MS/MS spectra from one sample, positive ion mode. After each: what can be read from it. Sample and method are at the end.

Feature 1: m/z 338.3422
338.3427 1000 C22H44NO+ precursor
321.3160 212 C22H41O+ (loss of NH3)
303.3044 84 C22H39+ (loss of H2O + NH3)
97.1014 57 C7H13+
322.3190 52
114.0910 45 C6H12NO+
149.1335 42 C11H17+
109.1017 37 C8H13+
123.1164 36 C9H15+
111.1179 32 C8H15+
Interpretation: C22H43NO, seen as [M+H]+: FA 22:1 amide. The chain is known only by its carbons and double bonds. Elutes at 5.9 min.

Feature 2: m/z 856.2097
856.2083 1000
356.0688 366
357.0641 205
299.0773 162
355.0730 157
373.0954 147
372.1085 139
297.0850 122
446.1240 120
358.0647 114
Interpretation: Unassigned. Elutes at 6.8 min.

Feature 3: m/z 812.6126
184.0755 1000
812.6091 224 C46H87NO8P+ precursor
549.0876 119
86.0968 113 C5H12N+
722.5004 110
809.1736 102
469.2444 99
506.0059 99
171.9179 79
98.9844 76 H4O4P+
Interpretation: PC 38:3, C46H86NO8P, [M+H]+; phosphatidylcholine by its class-specific fragments. Elutes at 5.0 min.

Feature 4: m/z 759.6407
184.0737 1000
759.6382 216 C43H88N2O6P+ precursor
185.0767 80
643.1710 47
693.9721 44
714.6389 44
757.4992 43
135.1182 41 C10H15+
Interpretation: Fragments are those of a sphingomyelin. Mass fits SM 38:1;O2, C43H87N2O6P, as [M+H]+. Elutes at 5.4 min.

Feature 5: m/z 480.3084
339.2900 1000 C21H39O3+
462.2978 583 C23H45NO6P+ (loss of H2O)
480.3095 380 C23H47NO7P+ precursor
340.2913 308
308.2954 280 C20H38NO+
419.2586 125 C21H40O6P+ (loss of C2H7NO)
265.2467 117
142.0269 109
463.3016 89
339.0132 80
Interpretation: [M+H]+ of LPE 18:1, C23H46NO7P (rule-based lipid annotation). Elutes at 4.4 min.

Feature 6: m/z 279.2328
279.2317 1000 C18H31O2+ precursor
81.0710 680 C6H9+
109.1006 433 C8H13+
95.0856 295 C7H11+
123.1165 229 C9H15+
127.0793 125
137.0842 116
151.1588 116
83.0828 105
110.1051 94
Interpretation: Composition C18H31O2+; not identified further. (p = 0.96). Elutes at 5.0 min.

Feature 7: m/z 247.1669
124.0879 1000 C6H10N3+
90.9709 89
107.0611 84 C6H7N2+
207.1332 84 C9H15N6+ (loss of C3H4)
103.0936 75
125.0885 64
219.8923 59
107.9651 55
206.1538 48
Interpretation: Composition C12H19N6+; not identified further. (p = 0.99). Elutes at 6.1 min.

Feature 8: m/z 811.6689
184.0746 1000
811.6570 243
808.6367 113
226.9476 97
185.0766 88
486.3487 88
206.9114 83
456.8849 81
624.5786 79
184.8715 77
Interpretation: Level 3: SM 42:3;O2 | C47H91N2O6P | [M+H]+. Elutes at 7.5 min.

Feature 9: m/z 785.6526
184.0727 1000 C5H15NO4P+
619.4907 235
785.6583 157 C45H90N2O6P+ precursor
620.4912 120
124.0918 58
782.5801 54
723.5417 44
185.0723 42
Interpretation: Fragments are those of a sphingomyelin. Mass fits SM 40:2;O2, C45H89N2O6P, as [M+H]+. Elutes at 6.0 min.

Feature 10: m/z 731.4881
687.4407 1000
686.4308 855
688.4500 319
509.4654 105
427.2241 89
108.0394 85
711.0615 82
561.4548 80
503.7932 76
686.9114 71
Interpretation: Not annotated. Elutes at 6.3 min.

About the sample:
Source: Homo sapiens
Instrument: maXis
Preparation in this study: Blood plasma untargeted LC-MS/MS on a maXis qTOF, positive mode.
Material: blood plasma
Clinical group: after antibiotics
Method: LC-MS/MS positive mode maXis
Treatment: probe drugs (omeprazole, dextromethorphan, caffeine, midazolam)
Time: 120 min after dosing
Data set: INN - Drug Metabolism Blood
MassIVE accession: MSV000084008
